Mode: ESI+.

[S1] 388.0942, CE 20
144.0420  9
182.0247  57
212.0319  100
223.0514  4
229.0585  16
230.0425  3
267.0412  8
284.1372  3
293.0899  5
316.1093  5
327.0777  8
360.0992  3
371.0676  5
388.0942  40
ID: [M+Na]+, C16H19N3O5S, CC1(C)SC2C(NC(=O)C(N)c3ccc(O)cc3)C(=O)N2C1C(=O)O, Amoxicillin [level 2].
Assigned peaks: 388.0942 C16H19N3NaO5S+ precursor; 371.0676 C16H16N2NaO5S+ (loss of NH3); 360.0992 C15H19N3NaO4S+ (loss of CO); 327.0777 C15H16N2NaO3S+ (loss of CH3NO2); 316.1093 C14H19N3NaO2S+ (loss of C2O3); 293.0899 C15H14N2NaO3+ (loss of CH5NO2S); 284.1372 C14H19N3NaO2+; 267.0412 C9H12N2NaO4S+; 230.0425 C10H9NNaO4+; 229.0585 C10H10N2NaO3+; 212.0319 C10H7NNaO3+; 144.0420 C7H7NNaO+

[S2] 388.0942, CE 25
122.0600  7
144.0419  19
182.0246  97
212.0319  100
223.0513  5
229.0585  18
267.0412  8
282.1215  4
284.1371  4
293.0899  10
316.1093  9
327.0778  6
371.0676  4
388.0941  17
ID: Neutral formula C16H19N3O5S ([M+Na]+); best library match Amoxicillin, SMILES Oc1ccc(C(N)C(=O)NC2C(=O)N3C2SC(C)(C)C3C(=O)O)cc1. (Organoheterocyclic compounds / Lactams).
Assigned peaks: 388.0941 C16H19N3NaO5S+ precursor; 371.0676 C16H16N2NaO5S+ (loss of NH3); 327.0778 C15H16N2NaO3S+ (loss of CH3NO2); 316.1093 C14H19N3NaO2S+ (loss of C2O3); 293.0899 C15H14N2NaO3+ (loss of CH5NO2S); 284.1371 C14H19N3NaO2+; 282.1215 C14H17N3NaO2+; 267.0412 C9H12N2NaO4S+; 229.0585 C10H10N2NaO3+; 212.0319 C10H7NNaO3+; 144.0419 C7H7NNaO+; 122.0600 C7H8NO+

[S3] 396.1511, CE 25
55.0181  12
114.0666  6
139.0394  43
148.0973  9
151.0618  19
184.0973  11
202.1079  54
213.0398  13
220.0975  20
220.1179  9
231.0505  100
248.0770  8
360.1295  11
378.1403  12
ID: Ion C15H26NO11+, likely [M+H]+ of C15H25NO11; structure open. Class: Organooxygen compounds. Estimated probability 0.97.
Assigned peaks: 378.1403 C15H24NO10+ (loss of H2O); 360.1295 C15H22NO9+ (loss of 2 H2O); 248.0770 C9H14NO7+; 231.0505 C9H11O7+; 220.1179 C9H18NO5+; 220.0975 C12H14NO3+; 213.0398 C9H9O6+; 202.1079 C9H16NO4+; 184.0973 C9H14NO3+; 148.0973 C6H14NO3+; 139.0394 C7H7O3+; 55.0181 C3H3O+

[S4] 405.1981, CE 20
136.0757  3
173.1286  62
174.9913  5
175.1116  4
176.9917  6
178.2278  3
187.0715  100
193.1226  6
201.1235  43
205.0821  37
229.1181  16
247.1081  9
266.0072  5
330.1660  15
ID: Ion C16H29N4O8+, likely [M+H]+ of C16H28N4O8; structure open. Estimated probability 0.99.
Assigned peaks: 330.1660 C14H24N3O6+ (loss of C2H5NO2); 247.1081 C13H15N2O3+; 229.1181 C10H17N2O4+; 205.0821 C7H13N2O5+; 201.1235 C9H17N2O3+; 193.1226 C12H17O2+; 187.0715 C7H11N2O4+; 173.1286 C8H17N2O2+

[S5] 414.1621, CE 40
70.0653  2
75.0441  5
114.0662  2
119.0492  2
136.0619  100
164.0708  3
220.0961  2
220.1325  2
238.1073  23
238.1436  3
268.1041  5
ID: Ion C16H24N5O8+, likely [M+H]+ of C16H23N5O8; structure open. Class: Purine nucleosides. Estimated probability 0.90.
Assigned peaks: 268.1041 C10H14N5O4+; 238.1073 C12H16NO4+; 136.0619 C5H6N5+; 75.0441 C3H7O2+
Chance of each structure for C16H23N5O8 [M+H]+: CC1OC(OCC2OC(n3cnc4c(N)ncnc43)C(O)C2O)C(O)C(O)C1O (in silico) (0.10); CC1OC(OC2C(CO)OC(n3cnc4c(N)ncnc43)C2O)C(O)C(O)C1O (in silico) (0.03); other (0.87)

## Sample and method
Organism listed for the study: Homo sapiens
Title: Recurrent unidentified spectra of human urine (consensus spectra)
